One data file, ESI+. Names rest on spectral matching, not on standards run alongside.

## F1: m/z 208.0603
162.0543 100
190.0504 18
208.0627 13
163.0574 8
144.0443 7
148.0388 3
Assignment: Likely formula C10H9NO4 ([M+H]+, ion C10H10NO4+). Estimated probability 0.98. Retention time: 0.7 min.
Ranked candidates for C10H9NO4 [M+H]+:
2-(6-hydroxy-2-oxo-1,3-dihydroindol-3-yl)acetic acid, O=C(O)CC1C(=O)Nc2cc(O)ccc21, p=0.08
2-(7-hydroxy-2-oxo-1,3-dihydroindol-3-yl)acetic acid, O=C(O)CC1C(=O)Nc2c(O)cccc21, p=0.07
2-(5-hydroxy-2-oxo-1,3-dihydroindol-3-yl)acetic acid, O=C(O)CC1C(=O)Nc2ccc(O)cc21 (in silico), p=0.05
none of these, p=0.80
Peak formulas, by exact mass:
144.0443 C9H6NO+ loss of CH2O2 + H2O
162.0543 C9H8NO2+ loss of CH2O2
190.0504 C10H8NO3+ loss of H2O
208.0627 precursor

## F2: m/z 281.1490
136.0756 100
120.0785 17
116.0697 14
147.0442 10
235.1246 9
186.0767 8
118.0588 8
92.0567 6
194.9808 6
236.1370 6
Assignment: Likely formula C14H20N2O4 ([M+H]+, ion C14H21N2O4+). Estimated probability 0.91. Retention time: 0.7 min.
Ranked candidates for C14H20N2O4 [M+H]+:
Tyrosyl-Valine, CC(C)C(NC(=O)C(N)Cc1ccc(O)cc1)C(=O)O, p=0.12
CCCC(NC(=O)C(N)Cc1ccc(O)cc1)C(=O)O (in silico), p=0.07
none of these, p=0.81
Peak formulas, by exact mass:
116.0697 C5H10NO2+
136.0756 C8H10NO+
147.0442 C9H7O2+
186.0767 C8H12NO4+ loss of C6H9N

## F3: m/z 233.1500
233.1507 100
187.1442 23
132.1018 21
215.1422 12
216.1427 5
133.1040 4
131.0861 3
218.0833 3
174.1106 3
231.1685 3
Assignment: Likely formula C10H20N2O4 ([M+H]+, ion C10H21N2O4+). Likely class: Carboxylic acids and derivatives. Estimated probability 0.98. Retention time: 0.6 min.
Ranked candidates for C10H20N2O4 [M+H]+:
2-[(3-amino-2-hydroxybutanoyl)amino]-4-methylpentanoic acid, CC(C)CC(NC(=O)C(O)C(C)N)C(=O)O, p=0.43
Threonylleucine, CC(C)CC(NC(=O)C(N)C(C)O)C(=O)O, p=0.06
Thr-Ile, CCC(C)C(NC(=O)C(N)C(C)O)C(=O)O, p=0.03
none of these, p=0.48
Peak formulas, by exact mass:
132.1018 C6H14NO2+
187.1442 C9H19N2O2+ loss of CH2O2
233.1507 precursor

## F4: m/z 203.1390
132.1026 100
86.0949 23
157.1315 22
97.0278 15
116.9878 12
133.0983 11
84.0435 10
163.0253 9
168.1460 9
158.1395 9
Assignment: Likely formula C9H18N2O3 ([M+H]+, ion C9H19N2O3+). Estimated probability 0.93. Retention time: 0.6 min.
Ranked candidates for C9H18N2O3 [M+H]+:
Ala-Leu, CC(C)CC(NC(=O)C(C)N)C(=O)O, p=0.33
Ala-Ile, CCC(C)C(NC(=O)C(C)N)C(=O)O, p=0.16
none of these, p=0.51
Peak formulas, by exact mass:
84.0435 C4H6NO+
97.0278 C5H5O2+
132.1026 C6H14NO2+ loss of C3H5NO

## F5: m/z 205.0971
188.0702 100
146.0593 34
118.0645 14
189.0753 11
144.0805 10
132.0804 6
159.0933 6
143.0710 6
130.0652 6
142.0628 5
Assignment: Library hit: Tryptophan; C11H12N2O2; [M+H]+; NC(Cc1c[nH]c2ccccc12)C(=O)O. Could also be O=C(O)CNCc1c[nH]c2ccccc12. Retention time: 0.9 min.
Peak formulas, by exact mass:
118.0645 C8H8N+ loss of C3H5NO2
130.0652 C9H8N+ loss of C2H5NO2
132.0804 C9H10N+ loss of C2H3NO2
144.0805 C10H10N+ loss of CH3NO2
146.0593 C9H8NO+ loss of C2H5NO
188.0702 C11H10NO2+ loss of NH3
